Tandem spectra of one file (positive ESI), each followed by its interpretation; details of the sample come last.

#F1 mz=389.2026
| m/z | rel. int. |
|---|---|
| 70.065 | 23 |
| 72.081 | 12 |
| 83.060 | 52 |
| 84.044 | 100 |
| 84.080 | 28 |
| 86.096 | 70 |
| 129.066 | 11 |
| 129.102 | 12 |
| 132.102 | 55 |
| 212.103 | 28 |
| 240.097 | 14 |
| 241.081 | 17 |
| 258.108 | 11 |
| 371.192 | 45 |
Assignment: C16H29N4O7+; most likely C16H28N4O7 as [M+H]+. No structure assigned. Likely class: Carboxylic acids and derivatives. Estimated probability 0.99. RT 3.1 min.
Peak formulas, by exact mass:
  70.065 C4H8N+
  72.081 C4H10N+
  83.060 C4H7N2+
  84.044 C4H6NO+
  84.080 C5H10N+
  86.096 C5H12N+
  129.066 C5H9N2O2+
  129.102 C6H13N2O+
  132.102 C6H14NO2+
  212.103 C9H14N3O3+
  240.097 C10H14N3O4+
  241.081 C10H13N2O5+
  258.108 C10H16N3O5+
  371.192 C16H27N4O6+ (H2O lost)
Ranked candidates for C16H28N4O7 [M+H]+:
  0.34 Gln-Glu-Leu, CC(C)CC(NC(=O)C(CCC(=O)O)NC(=O)C(N)CCC(N)=O)C(=O)O
  0.09 Gln-Glu-Ile, CCC(C)C(NC(=O)C(CCC(=O)O)NC(=O)C(N)CCC(N)=O)C(=O)O
  0.08 Glu-Gln-Leu, CC(C)CC(NC(=O)C(CCC(N)=O)NC(=O)C(N)CCC(=O)O)C(=O)O
  0.49 other

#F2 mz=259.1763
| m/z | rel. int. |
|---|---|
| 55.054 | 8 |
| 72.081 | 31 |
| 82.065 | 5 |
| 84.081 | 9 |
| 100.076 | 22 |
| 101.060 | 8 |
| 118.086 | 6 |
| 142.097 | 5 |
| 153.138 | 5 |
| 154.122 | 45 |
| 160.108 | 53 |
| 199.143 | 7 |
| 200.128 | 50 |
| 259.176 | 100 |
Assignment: C11H23N4O3+; most likely C11H22N4O3 as [M+H]+. No structure assigned. Likely class: Carboxylic acids and derivatives. Estimated probability 0.98. RT 3.1 min.
Peak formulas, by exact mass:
  55.054 C4H7+
  72.081 C4H10N+
  82.065 C5H8N+
  84.081 C5H10N+
  100.076 C5H10NO+
  101.060 C5H9O2+
  118.086 C5H12NO2+
  142.097 C6H12N3O+
  153.138 C9H17N2+
  154.122 C9H16NO+
  160.108 C6H14N3O2+ (C5H9NO lost)
  199.143 C10H19N2O2+ (CH4N2O lost)
  200.128 C10H18NO3+ (CH5N3 lost)
  259.176 C11H23N4O3+ precursor
Ranked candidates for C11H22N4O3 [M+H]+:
  0.18 CC(C)C(NC(=O)CCCCNC(=N)N)C(=O)O (in silico)
  0.04 5-[5-(diaminomethylideneamino)pentanoylamino]pentanoic acid, NC(N)=NCCCCC(=O)NCCCCC(=O)O
  0.78 other

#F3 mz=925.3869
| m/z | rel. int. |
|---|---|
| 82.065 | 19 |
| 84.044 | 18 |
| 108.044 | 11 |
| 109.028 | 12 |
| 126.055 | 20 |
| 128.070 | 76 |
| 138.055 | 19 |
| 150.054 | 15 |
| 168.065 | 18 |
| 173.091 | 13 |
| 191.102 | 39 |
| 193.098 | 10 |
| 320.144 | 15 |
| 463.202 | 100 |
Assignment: C37H61N6O21+; most likely C37H60N6O21 as [M+H]+. No structure assigned. Likely class: Saccharolipids. Estimated probability 0.93. RT 3.2 min.
Peak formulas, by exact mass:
  82.065 C5H8N+
  84.044 C4H6NO+
  108.044 C6H6NO+
  109.028 C6H5O2+
  126.055 C6H8NO2+
  128.070 C6H10NO2+
  138.055 C7H8NO2+
  150.054 C8H8NO2+
  168.065 C8H10NO3+
  173.091 C7H13N2O3+
  191.102 C7H15N2O4+
  193.098 C10H13N2O2+

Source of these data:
Species: Mus musculus
Instrument: Q Exactive
Study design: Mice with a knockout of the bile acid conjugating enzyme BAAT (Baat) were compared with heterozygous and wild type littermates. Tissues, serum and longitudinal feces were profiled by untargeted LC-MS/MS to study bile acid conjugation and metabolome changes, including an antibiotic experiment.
Material: feces
Genotype: heterozygous Baat knockout
Extract: 70% methanol
Project: BAAT knockout mouse metabolome
